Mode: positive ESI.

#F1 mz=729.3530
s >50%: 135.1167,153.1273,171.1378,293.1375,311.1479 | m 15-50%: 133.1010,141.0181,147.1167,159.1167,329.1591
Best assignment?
Peaks explained: 329.1591 C16H25O7+, 311.1479 C16H23O6+, 293.1375 C16H21O5+, 171.1378 C10H19O2+, 153.1273 C10H17O+, 135.1167 C10H15+. Formula C32H56O18 ([M+H]+), rings plus double bonds: 5. No structure assigned. Retention 177 s.

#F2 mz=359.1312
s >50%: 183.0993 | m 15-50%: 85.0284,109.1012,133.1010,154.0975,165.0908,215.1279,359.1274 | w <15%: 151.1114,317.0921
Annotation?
Ion C14H24NaO9+, likely [M+Na]+ of C14H24O9; structure open. Another ion of the same compound would help confirm this. Retention 178 s.

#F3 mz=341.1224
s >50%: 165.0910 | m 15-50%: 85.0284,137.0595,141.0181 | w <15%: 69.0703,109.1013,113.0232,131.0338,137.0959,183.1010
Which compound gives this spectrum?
Main product ions: 165.0910 C10H13O2+, 141.0181 C6H5O4+, 137.0595 C8H9O2+, 85.0284 C4H5O2+. Composition C16H21O8+; not identified further. Retention 178 s.

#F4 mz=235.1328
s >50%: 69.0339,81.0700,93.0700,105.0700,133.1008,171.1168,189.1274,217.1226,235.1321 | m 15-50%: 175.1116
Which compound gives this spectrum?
Composition C14H19O3+; not identified further. Retention 181 s.

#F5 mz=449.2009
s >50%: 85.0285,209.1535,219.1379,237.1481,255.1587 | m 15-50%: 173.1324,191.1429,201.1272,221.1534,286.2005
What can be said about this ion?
Main product ions: 255.1587 C14H23O4+, 85.0285 C4H5O2+. Ion C20H33O11+, likely [M+H]+ of C20H32O11; structure open. Retention 181 s.

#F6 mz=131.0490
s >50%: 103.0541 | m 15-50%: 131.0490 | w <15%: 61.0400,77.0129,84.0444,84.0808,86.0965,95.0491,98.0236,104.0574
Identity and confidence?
Composition C9H7O+; not identified further. Retention 182 s.
Candidates, with the chance of each: 5% Indenone, O=C1C=Cc2ccccc21 as [M+H]+; 5% Cinnamic acid, O=C(O)C=Cc1ccccc1 as [M+H-H2O]+; 90% not listed

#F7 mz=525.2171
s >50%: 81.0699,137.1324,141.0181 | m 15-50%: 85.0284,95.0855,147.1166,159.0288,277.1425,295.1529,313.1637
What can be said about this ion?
Composition C22H37O14+; not identified further. Retention 183 s.

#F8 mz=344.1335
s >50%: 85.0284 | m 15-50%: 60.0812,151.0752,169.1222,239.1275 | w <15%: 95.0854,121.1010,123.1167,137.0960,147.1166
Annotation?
Fragments: 151.0752 C9H11O2+, 85.0284 C4H5O2+. Composition C15H22NO8+; not identified further. Class: Organooxygen compounds. Retention 183 s.

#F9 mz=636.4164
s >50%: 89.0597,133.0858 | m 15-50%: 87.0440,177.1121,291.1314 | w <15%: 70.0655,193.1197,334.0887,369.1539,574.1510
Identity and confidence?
Peaks explained: 133.0858 C6H13O3+, 89.0597 C4H9O2+. Composition C28H62NO14+; not identified further. Class: Organooxygen compounds. Retention 184 s.

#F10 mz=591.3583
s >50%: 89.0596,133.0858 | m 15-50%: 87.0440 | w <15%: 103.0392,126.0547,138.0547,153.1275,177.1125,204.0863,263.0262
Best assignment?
Assigned ions: 177.1125 C8H17O4+, 133.0858 C6H13O3+, 103.0392 C4H7O3+, 89.0596 C4H9O2+, 87.0440 C4H7O2+. Best structure, with high confidence: HO-PEG13-OH, OCCOCCOCCOCCOCCOCCOCCOCCOCCOCCOCCOCCOCCO (C26H54O14, [M+H]+). Class: Organooxygen compounds. Retention 184 s.
Candidates for C26H54O14 [M+H]+, with the chance of each: 94% HO-PEG13-OH, OCCOCCOCCOCCOCCOCCOCCOCCOCCOCCOCCOCCOCCO; 6% not listed

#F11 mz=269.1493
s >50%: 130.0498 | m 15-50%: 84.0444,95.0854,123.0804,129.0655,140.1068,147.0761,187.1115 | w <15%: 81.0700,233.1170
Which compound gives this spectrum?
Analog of FA 10:2 amide of glutamine; mass difference -28.0313, -C2H4. (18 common, 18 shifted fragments) Likely C13H20N2O4, observed as [M+H]+. Probably C2H4 fewer (chain two carbons shorter); the site is not known. The scaffold is a hypothesis. Retention 184 s.

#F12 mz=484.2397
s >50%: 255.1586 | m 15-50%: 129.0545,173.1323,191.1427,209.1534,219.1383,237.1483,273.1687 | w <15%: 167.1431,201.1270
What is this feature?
Assigned ions: 255.1586 C14H23O4+, 237.1483 C14H21O3+, 209.1534 C13H21O2+. Ion C20H38NO12+, likely [M+NH4]+ of C20H34O12; structure open. Class: Fatty Acyls. Retention 185 s.

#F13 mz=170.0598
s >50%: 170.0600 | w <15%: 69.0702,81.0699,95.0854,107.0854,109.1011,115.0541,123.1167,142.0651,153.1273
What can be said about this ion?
Fragment formulas: 142.0651 C10H8N+, 115.0541 C9H7+. Composition C11H8NO+; not identified further. Retention 190 s.
Candidates for C11H9NO2 [M+H-H2O]+, with the chance of each: 30% Indoleacrylic acid, O=C(O)C=Cc1c[nH]c2ccccc12; 4% 3-amino-2-naphthoic acid, Nc1cc2ccccc2cc1C(=O)O; 66% not listed

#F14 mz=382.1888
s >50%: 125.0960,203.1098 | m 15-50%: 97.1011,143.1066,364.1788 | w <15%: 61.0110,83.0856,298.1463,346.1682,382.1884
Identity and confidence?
Fragment formulas: 364.1788 C16H30NO6S+, 203.1098 C10H19O2S+, 125.0960 C8H13O+, 97.1011 C7H13+. Best ion formula, uncertain: C16H32NO7S+. Retention 191 s.

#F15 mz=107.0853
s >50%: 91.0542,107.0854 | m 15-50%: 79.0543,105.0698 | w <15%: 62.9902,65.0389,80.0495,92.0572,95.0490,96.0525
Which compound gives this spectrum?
Composition C8H11+; not identified further. Retention 193 s.

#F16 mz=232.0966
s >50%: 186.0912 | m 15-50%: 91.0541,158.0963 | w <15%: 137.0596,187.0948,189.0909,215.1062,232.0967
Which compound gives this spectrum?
Ion C13H14NO3+, likely [M+H]+ of C13H13NO3; structure open. Retention 194 s.

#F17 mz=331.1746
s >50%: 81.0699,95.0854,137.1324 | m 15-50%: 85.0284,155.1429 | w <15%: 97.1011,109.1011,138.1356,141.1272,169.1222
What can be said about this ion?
Main product ions: 155.1429 C10H19O+, 137.1324 C10H17+, 95.0854 C7H11+, 81.0699 C6H9+. Composition C16H27O7+; not identified further. Retention 196 s.

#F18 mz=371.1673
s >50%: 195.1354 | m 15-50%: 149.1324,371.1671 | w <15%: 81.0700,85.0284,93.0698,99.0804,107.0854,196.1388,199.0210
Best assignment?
Fragment formulas: 195.1354 C10H20NaO2+, 149.1324 C11H17+. Ion C16H28NaO8+, likely [M+Na]+ of C16H28O8; structure open. Retention 197 s.

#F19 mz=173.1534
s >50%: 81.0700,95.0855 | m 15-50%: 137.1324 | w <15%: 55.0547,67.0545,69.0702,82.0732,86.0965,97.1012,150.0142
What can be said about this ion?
Fragments: 137.1324 C10H17+, 95.0855 C7H11+, 81.0700 C6H9+. Ion C10H21O2+, likely [M+H]+ of C10H20O2; structure open. Retention 198 s.
Candidates for C10H20O2 [M+H]+, with the chance of each: 17% P-Menthane-3,8-diol, CC1CCC(C(C)(C)O)C(O)C1; 17% Terpin, CC1(O)CCC(C(C)(C)O)CC1; 66% not listed

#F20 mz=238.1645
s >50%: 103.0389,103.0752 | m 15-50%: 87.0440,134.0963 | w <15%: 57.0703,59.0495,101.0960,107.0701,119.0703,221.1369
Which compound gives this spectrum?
Ion C10H24NO5+, likely [M+NH4]+ of C10H20O5; structure open. Retention 198 s.
Candidates for C10H20O5 [M+NH4]+, with the chance of each: 42% 2-[2-(2-butoxyethoxy)ethoxy]acetic acid, CCCCOCCOCCOCC(=O)O; 58% not listed

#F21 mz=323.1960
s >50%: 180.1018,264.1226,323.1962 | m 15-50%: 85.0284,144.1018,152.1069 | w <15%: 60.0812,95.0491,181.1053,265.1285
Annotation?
Fragment formulas: 264.1226 C14H18NO4+, 180.1018 C10H14NO2+, 152.1069 C9H14NO+, 144.1018 C7H14NO2+, 85.0284 C4H5O2+, 60.0812 C3H10N+. Composition C17H27N2O4+; not identified further. Retention 199 s.

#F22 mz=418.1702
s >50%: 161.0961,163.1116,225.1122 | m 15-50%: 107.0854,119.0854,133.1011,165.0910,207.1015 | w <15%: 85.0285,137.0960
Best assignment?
Ion C18H28NO10+, likely [M+NH4]+ of C18H24O10; structure open. Retention 203 s.

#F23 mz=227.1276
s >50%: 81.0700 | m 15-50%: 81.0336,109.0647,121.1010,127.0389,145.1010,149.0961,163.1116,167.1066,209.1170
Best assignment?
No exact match. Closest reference: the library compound, CC(=O)CCCCC(=O)CCCCC(=O)O ([M+H-H2O]+ 211.1329), shifted by +15.9949 (+O). 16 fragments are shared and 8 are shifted. That gives C12H19O4+. Treat the relationship as a lead only. Retention 204 s.

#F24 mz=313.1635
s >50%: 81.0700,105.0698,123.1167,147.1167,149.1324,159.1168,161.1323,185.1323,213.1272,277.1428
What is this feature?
Best ion formula, uncertain: C16H25O6+. Retention 206 s.

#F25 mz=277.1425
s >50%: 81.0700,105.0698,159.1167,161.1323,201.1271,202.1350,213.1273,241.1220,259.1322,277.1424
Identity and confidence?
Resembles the [M+H]+ spectrum of Damsin (C=C1C(=O)OC2C1CCC(C)C1CCC(=O)C12C, m/z 249.1485); the precursor differs by +CO. (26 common, 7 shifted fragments) Likely C16H20O4, observed as [M+H]+. The link is tentative. May be an in-source fragment of F24. Retention 207 s.

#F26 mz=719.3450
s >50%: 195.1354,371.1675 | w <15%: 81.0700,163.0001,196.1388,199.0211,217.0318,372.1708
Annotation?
Composition C32H56NaO16+; not identified further. Retention 207 s.

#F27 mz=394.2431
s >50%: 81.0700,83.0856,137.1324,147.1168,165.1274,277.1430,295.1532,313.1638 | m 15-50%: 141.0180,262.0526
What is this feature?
Composition C18H36NO8+; not identified further. Retention 208 s.

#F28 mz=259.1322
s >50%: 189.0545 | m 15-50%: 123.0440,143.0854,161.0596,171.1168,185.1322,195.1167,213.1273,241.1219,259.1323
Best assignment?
Composition C16H19O3+; not identified further. Retention 208 s.

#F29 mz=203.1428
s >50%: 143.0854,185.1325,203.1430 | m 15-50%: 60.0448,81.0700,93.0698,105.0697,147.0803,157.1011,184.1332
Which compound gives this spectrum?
Composition C14H19O+; not identified further. Retention 208 s.

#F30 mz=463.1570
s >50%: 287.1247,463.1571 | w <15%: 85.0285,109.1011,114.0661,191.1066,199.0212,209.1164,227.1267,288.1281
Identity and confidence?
Fragment formulas: 287.1247 C15H20NaO4+, 199.0212 C6H8NaO6+, 109.1011 C8H13+. Ion C21H28NaO10+, likely [M+Na]+ of C21H28O10; structure open. Retention 209 s.

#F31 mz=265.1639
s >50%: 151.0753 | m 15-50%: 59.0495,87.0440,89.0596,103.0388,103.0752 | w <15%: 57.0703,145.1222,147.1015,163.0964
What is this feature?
Fragment formulas: 151.0753 C9H11O2+, 103.0752 C5H11O2+, 103.0388 C4H7O3+, 89.0596 C4H9O2+, 87.0440 C4H7O2+, 59.0495 C3H7O+. Ion C12H25O6+, likely [M+H]+ of C12H24O6; structure open. Retention 210 s.

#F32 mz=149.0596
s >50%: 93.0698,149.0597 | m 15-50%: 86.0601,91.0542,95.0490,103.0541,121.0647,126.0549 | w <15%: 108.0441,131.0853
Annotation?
Composition C9H9O2+; not identified further. Retention 211 s.

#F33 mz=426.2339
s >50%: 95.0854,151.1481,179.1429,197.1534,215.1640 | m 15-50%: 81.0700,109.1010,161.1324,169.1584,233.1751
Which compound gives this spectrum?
Ion C18H36NO10+, likely [M+NH4]+ of C18H32O10; structure open. Class: Fatty Acyls. Retention 212 s.

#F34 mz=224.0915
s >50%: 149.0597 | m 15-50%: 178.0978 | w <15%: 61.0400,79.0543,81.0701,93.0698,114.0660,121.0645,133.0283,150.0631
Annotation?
Composition C11H14NO4+; not identified further. Retention 213 s.

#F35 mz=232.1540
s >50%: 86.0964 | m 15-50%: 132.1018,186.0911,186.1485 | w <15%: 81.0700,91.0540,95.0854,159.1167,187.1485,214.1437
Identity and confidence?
Composition C11H22NO4+; not identified further. Class: Carboxylic acids and derivatives. Retention 215 s.

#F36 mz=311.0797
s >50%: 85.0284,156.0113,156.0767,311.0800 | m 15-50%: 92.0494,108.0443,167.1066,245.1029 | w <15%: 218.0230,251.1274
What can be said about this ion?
Formula C12H14N4O4S, ion [M+H]+. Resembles Sulfadimethoxine (c1cc(N)ccc1S(=O)(=O)Nc1cc(OC)nc(OC)n1) but not peak for peak; possibly an isomer. Ambiguous: Sulfadoxine (COc1ncnc(NS(=O)(=O)c2ccc(N)cc2)c1OC) fits too. Belongs to Benzene and substituted derivatives. Retention 217 s.

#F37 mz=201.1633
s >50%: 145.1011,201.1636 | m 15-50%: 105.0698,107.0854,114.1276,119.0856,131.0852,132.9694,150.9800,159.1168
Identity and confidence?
Assigned ions: 159.1168 C12H15+, 145.1011 C11H13+, 119.0856 C9H11+, 105.0698 C8H9+. Composition C15H21+; not identified further. Retention 219 s.

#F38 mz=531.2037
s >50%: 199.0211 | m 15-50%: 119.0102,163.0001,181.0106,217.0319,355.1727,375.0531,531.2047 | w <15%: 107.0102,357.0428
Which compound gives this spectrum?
Assigned ions: 375.0531 C12H16NaO12+, 355.1727 C16H28NaO7+, 217.0319 C6H10NaO7+, 199.0211 C6H8NaO6+, 181.0106 C6H6NaO5+, 163.0001 C6H4NaO4+. Ion C22H36NaO13+, likely [M+Na]+ of C22H36O13; structure open. Retention 220 s.

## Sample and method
Species: Homo sapiens
Instrument: Q Exactive
This injection: method: C18 RP-UHPLC, positive mode, Q Exactive; material: urine; clinical group: type 1 diabetes, overweight
Project: IIN - Seed Urine Data
